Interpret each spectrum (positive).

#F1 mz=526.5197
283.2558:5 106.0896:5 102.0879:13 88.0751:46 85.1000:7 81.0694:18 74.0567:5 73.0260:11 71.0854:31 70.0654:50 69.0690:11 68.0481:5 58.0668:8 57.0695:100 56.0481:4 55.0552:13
Composition C33H68NO3+; not identified further. Confidence 0.96. tR 137 s.
Annotated peaks: 85.1000 C6H13+; 81.0694 C6H9+; 71.0854 C5H11+; 69.0690 C5H9+; 57.0695 C4H9+; 55.0552 C4H7+

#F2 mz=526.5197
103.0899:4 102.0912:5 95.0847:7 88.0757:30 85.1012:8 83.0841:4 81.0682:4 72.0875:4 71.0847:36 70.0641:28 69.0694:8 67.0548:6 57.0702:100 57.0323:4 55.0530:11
Composition C33H68NO3+; not identified further. Confidence 0.96. tR 146 s.
Annotated peaks: 95.0847 C7H11+; 85.1012 C6H13+; 83.0841 C6H11+; 81.0682 C6H9+; 71.0847 C5H11+; 69.0694 C5H9+; 67.0548 C5H7+; 57.0702 C4H9+; 57.0323 C3H5O+; 55.0530 C4H7+

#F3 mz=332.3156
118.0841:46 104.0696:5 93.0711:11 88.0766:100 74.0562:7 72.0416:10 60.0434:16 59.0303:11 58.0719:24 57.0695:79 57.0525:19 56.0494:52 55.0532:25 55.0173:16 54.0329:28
Composition C19H42NO3+; not identified further. Class: Organonitrogen compounds. Confidence 0.96. tR 140 s.
Annotated peaks: 104.0696 C4H10NO2+; 93.0711 C7H9+; 88.0766 C4H10NO+; 60.0434 C2H6NO+; 57.0695 C4H9+; 56.0494 C3H6N+; 55.0532 C4H7+; 55.0173 C3H3O+; 54.0329 C3H4N+
Ranked candidates for C19H41NO3 [M+H]+: CCCCCCCCCCCCCCC[N+]([O-])(CCO)CCO (in silico), p=13%; 2-[3-dodecoxypropyl(2-hydroxyethyl)amino]ethanol, CCCCCCCCCCCCOCCCN(CCO)CCO, p=4%; CCCCCCCCCCCCCCOCN(CCO)CCO (in silico), p=3%; other, p=80%

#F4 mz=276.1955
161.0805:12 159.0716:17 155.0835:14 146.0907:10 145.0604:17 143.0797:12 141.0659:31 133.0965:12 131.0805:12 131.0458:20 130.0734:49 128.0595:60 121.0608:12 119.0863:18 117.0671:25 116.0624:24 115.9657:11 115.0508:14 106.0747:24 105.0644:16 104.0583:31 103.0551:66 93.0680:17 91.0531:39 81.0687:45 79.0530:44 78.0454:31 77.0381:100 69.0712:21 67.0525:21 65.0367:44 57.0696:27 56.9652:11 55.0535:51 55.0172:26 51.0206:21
Composition C17H26NO2+; not identified further. Confidence 0.90. tR 136 s.
Annotated peaks: 119.0863 C9H11+ loss of C8H15NO2; 103.0551 C8H7+ loss of C9H19NO2; 93.0680 C7H9+ loss of C10H17NO2; 91.0531 C7H7+ loss of C10H19NO2; 81.0687 C6H9+ loss of C11H17NO2; 79.0530 C6H7+ loss of C11H19NO2; 77.0381 C6H5+ loss of C11H21NO2; 69.0712 C5H9+; 67.0525 C5H7+; 65.0367 C5H5+; 57.0696 C4H9+; 55.0535 C4H7+; 55.0172 C3H3O+

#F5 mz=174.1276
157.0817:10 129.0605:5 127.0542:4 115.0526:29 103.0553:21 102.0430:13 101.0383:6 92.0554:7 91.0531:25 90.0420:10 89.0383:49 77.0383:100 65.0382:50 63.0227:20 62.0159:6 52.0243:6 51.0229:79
Composition C12H16N+; not identified further. Confidence 1.00. tR 148 s.
Annotated peaks: 115.0526 C9H7+ loss of C3H9N; 103.0553 C8H7+ loss of C4H9N; 101.0383 C8H5+ loss of C4H11N; 91.0531 C7H7+ loss of C5H9N; 89.0383 C7H5+ loss of C5H11N; 77.0383 C6H5+ loss of C6H11N; 65.0382 C5H5+ loss of C7H11N; 63.0227 C5H3+ loss of C7H13N; 51.0229 C4H3+ loss of C8H13N

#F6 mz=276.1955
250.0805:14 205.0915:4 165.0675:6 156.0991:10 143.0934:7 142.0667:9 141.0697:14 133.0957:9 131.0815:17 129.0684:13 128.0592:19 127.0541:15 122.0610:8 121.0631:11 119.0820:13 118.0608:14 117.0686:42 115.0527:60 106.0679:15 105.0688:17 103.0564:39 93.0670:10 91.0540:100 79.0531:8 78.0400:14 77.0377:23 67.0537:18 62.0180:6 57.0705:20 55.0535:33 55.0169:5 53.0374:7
Composition C17H26NO2+; not identified further. Confidence 1.00. tR 136 s.
Annotated peaks: 141.0697 C11H9+ loss of C6H17NO2; 129.0684 C10H9+ loss of C7H17NO2; 127.0541 C10H7+ loss of C7H19NO2; 122.0610 C7H8NO+ loss of C10H18O; 121.0631 C8H9O+ loss of C9H17NO; 117.0686 C9H9+ loss of C8H17NO2; 115.0527 C9H7+ loss of C8H19NO2; 105.0688 C8H9+ loss of C9H17NO2; 91.0540 C7H7+ loss of C10H19NO2; 79.0531 C6H7+ loss of C11H19NO2; 77.0377 C6H5+ loss of C11H21NO2; 67.0537 C5H7+; 57.0705 C4H9+; 55.0535 C4H7+; 55.0169 C3H3O+; 53.0374 C4H5+

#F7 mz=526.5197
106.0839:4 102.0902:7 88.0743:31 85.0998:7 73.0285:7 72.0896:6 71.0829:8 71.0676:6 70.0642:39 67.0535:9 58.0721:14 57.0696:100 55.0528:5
Composition C33H68NO3+; not identified further. Confidence 0.96. tR 143 s.
Annotated peaks: 85.0998 C6H13+; 73.0285 C3H5O2+; 67.0535 C5H7+; 57.0696 C4H9+; 55.0528 C4H7+

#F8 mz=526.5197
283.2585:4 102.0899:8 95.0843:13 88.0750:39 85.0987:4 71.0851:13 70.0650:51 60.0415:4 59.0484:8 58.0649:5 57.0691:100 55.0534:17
Composition C33H68NO3+; not identified further. Confidence 0.96. tR 133 s.
Annotated peaks: 95.0843 C7H11+; 71.0851 C5H11+; 59.0484 C3H7O+; 57.0691 C4H9+; 55.0534 C4H7+

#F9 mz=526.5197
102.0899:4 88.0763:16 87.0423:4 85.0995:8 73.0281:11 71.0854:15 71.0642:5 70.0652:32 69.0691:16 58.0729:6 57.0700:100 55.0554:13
Composition C33H68NO3+; not identified further. Confidence 0.96. tR 148 s.
Annotated peaks: 87.0423 C4H7O2+; 85.0995 C6H13+; 73.0281 C3H5O2+; 71.0854 C5H11+; 69.0691 C5H9+; 57.0700 C4H9+; 55.0554 C4H7+

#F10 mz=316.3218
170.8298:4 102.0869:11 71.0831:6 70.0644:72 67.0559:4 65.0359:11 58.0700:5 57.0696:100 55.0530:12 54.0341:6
Composition C19H42NO2+; not identified further. Confidence 1.00. tR 134 s.
Annotated peaks: 70.0644 C4H8N+; 57.0696 C4H9+; 55.0530 C4H7+; 54.0341 C3H4N+

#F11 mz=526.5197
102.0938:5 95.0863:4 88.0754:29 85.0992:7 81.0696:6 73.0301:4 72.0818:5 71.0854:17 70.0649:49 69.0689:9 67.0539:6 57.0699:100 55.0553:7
Composition C33H68NO3+; not identified further. Confidence 0.96. tR 154 s.
Annotated peaks: 95.0863 C7H11+; 81.0696 C6H9+; 71.0854 C5H11+; 69.0689 C5H9+; 67.0539 C5H7+; 57.0699 C4H9+; 55.0553 C4H7+

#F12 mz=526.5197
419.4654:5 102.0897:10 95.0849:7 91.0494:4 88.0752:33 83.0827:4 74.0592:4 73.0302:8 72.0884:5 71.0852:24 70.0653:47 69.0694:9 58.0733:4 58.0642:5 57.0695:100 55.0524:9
Composition C33H68NO3+; not identified further. Confidence 0.96. tR 142 s.
Annotated peaks: 95.0849 C7H11+; 71.0852 C5H11+; 69.0694 C5H9+; 57.0695 C4H9+; 55.0524 C4H7+

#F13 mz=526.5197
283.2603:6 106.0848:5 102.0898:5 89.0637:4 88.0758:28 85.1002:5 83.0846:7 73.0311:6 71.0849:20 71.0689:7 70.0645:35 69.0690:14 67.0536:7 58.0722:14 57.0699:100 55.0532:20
Composition C33H68NO3+; not identified further. Confidence 0.96. tR 146 s.
Annotated peaks: 283.2603 C18H35O2+; 85.1002 C6H13+; 83.0846 C6H11+; 71.0849 C5H11+; 69.0690 C5H9+; 67.0536 C5H7+; 57.0699 C4H9+; 55.0532 C4H7+

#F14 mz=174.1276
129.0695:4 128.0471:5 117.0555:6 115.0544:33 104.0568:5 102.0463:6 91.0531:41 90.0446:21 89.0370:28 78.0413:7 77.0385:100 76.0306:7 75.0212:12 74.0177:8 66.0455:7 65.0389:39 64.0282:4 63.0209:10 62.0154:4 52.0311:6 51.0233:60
[M+H]+ of C12H15N. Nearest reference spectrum 2,2,4-Trimethyl-1,2-dihydroquinoline, CC1=CC(C)(C)Nc2ccccc21; the fit is partial, so an isomer is as likely. Compound class: Organoheterocyclic compounds / Quinolines and derivatives. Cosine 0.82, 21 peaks. tR 148 s.
Annotated peaks: 115.0544 C9H7+ loss of C3H9N; 91.0531 C7H7+ loss of C5H9N; 89.0370 C7H5+ loss of C5H11N; 77.0385 C6H5+ loss of C6H11N; 65.0389 C5H5+ loss of C7H11N; 51.0233 C4H3+ loss of C8H13N

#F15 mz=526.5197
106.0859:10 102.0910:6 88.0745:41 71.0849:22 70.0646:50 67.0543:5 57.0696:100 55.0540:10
Composition C33H68NO3+; not identified further. Confidence 0.96. tR 147 s.
Annotated peaks: 71.0849 C5H11+; 67.0543 C5H7+; 57.0696 C4H9+; 55.0540 C4H7+

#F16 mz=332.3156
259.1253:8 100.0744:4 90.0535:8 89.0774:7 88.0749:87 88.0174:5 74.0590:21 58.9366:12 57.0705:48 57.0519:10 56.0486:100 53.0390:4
Composition C19H42NO3+; not identified further. Class: Organonitrogen compounds. Confidence 0.96. tR 139 s.
Annotated peaks: 100.0744 C5H10NO+; 90.0535 C3H8NO2+; 88.0749 C4H10NO+; 74.0590 C3H8NO+; 57.0705 C4H9+; 56.0486 C3H6N+; 53.0390 C4H5+
Ranked candidates for C19H41NO3 [M+H]+: CCCCCCCCCCCCCCC[N+]([O-])(CCO)CCO (in silico), p=13%; 2-[3-dodecoxypropyl(2-hydroxyethyl)amino]ethanol, CCCCCCCCCCCCOCCCN(CCO)CCO, p=4%; CCCCCCCCCCCCCCOCN(CCO)CCO (in silico), p=3%; other, p=80%

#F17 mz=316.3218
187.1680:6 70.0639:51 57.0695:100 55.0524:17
Composition C19H42NO2+; not identified further. Confidence 0.96. tR 135 s.
Annotated peaks: 187.1680 C11H23O2+ loss of C8H19N; 70.0639 C4H8N+; 57.0695 C4H9+; 55.0524 C4H7+
Ranked candidates for C19H41NO2 [M+H]+: 2-[2-hydroxyethyl(pentadecyl)amino]ethanol, CCCCCCCCCCCCCCCN(CCO)CCO, p=26%; other, p=74%

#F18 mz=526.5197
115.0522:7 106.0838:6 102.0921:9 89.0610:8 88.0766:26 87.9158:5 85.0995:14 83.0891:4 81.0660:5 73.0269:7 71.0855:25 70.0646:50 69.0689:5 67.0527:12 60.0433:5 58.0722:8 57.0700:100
Composition C33H68NO3+; not identified further. Confidence 0.96. tR 132 s.
Annotated peaks: 85.0995 C6H13+; 73.0269 C3H5O2+; 71.0855 C5H11+; 69.0689 C5H9+; 67.0527 C5H7+; 57.0700 C4H9+

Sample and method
Source: Antarctic bacteria
Mass spectrometer: Agilent QTOF
Medium: ISP4
Study: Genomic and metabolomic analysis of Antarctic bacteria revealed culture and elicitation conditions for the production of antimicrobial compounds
Keywords: Metabolome, Antarctic, Bacteria
MassIVE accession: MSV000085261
